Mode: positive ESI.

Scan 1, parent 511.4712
55.0550 / 0.069 (C4H7+), 57.0707 / 0.847 (C4H9+), 59.0613 / 0.063, 69.0705 / 0.067 (C5H9+), 71.0862 / 1.000 (C5H11+), 83.0497 / 0.073 (C5H7O+), 85.1018 / 0.698 (C6H13+), 86.1052 / 0.035, 99.1174 / 0.085 (C7H15+), 101.0601 / 0.404 (C5H9O2+), 111.0444 / 0.397 (C6H7O2+), 113.1328 / 0.038, 127.1484 / 0.033, 129.0548 / 0.493 (C6H9O3+), 147.0652 / 0.309 (C6H11O4+), 256.2628 / 0.033, 311.2575 / 0.318 (C19H35O3+), 329.2696 / 0.034
ID: Composition C32H63O4+; not identified further. Likely class: Fatty Acyls. It comes off at 425 s.

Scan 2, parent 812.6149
59.0612 / 0.052, 60.0816 / 0.030, 86.0970 / 0.187 (C5H12N+), 104.1074 / 0.034, 125.0001 / 0.092 (C2H6O4P+), 146.9815 / 0.025, 184.0733 / 1.000 (C5H15NO4P+), 185.0767 / 0.025, 812.6170 / 0.106 (C46H87NO8P+ (precursor))
ID: Lipid PC 38:3 (C46H86NO8P, [M+H]+); chains and positions are not fixed. It comes off at 426 s.

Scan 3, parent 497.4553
57.0707 / 0.833 (C4H9+), 69.0706 / 0.105 (C5H9+), 71.0863 / 1.000 (C5H11+), 83.0497 / 0.087 (C5H7O+), 83.0862 / 0.102 (C6H11+), 85.1018 / 0.670 (C6H13+), 97.1016 / 0.077 (C7H13+), 99.1174 / 0.127 (C7H15+), 101.0601 / 0.448 (C5H9O2+), 111.0444 / 0.361 (C6H7O2+), 111.1172 / 0.075 (C8H15+), 113.1329 / 0.085 (C8H17+), 129.0547 / 0.367 (C6H9O3+), 147.0652 / 0.310 (C6H11O4+), 149.0599 / 0.081, 181.0861 / 0.245, 297.2421 / 0.162 (C18H33O3+), 311.2591 / 0.108 (C19H35O3+)
ID: Composition C31H61O4+; not identified further. Likely class: Fatty Acyls. It comes off at 428 s.

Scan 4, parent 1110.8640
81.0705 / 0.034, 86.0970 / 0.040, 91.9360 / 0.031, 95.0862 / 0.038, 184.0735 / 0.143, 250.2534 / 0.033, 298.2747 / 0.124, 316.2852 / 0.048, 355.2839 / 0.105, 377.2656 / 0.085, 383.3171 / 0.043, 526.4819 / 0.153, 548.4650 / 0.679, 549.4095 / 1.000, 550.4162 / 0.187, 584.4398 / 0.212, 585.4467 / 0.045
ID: Not annotated. It comes off at 431 s.

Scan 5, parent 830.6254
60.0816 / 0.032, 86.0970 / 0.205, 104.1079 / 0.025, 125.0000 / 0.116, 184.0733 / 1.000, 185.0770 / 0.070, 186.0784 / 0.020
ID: Not annotated. It comes off at 431 s.

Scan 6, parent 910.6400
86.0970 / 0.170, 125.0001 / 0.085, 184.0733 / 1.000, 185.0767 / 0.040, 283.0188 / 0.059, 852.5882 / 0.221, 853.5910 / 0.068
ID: No annotation. It comes off at 432 s.

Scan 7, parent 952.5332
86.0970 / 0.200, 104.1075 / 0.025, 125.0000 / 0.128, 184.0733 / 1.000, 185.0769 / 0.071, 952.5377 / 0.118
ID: No confident match or formula. It comes off at 434 s.

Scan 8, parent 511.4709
55.0549 / 0.086 (C4H7+), 57.0707 / 0.740 (C4H9+), 71.0862 / 1.000 (C5H11+), 83.0498 / 0.034, 83.0861 / 0.025, 85.1017 / 0.669 (C6H13+), 89.0601 / 0.026, 99.1172 / 0.086 (C7H15+), 101.0601 / 0.448 (C5H9O2+), 109.1010 / 0.021, 111.0444 / 0.419 (C6H7O2+), 111.1170 / 0.036, 113.1329 / 0.079 (C8H17+), 129.0546 / 0.462 (C6H9O3+), 147.0651 / 0.340 (C6H11O4+), 311.2576 / 0.339 (C19H35O3+), 312.2643 / 0.022, 329.2696 / 0.068 (C19H37O4+)
ID: Composition C32H63O4+; not identified further. Likely class: Fatty Acyls. It comes off at 436 s.

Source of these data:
Organism: Homo sapiens
Preparation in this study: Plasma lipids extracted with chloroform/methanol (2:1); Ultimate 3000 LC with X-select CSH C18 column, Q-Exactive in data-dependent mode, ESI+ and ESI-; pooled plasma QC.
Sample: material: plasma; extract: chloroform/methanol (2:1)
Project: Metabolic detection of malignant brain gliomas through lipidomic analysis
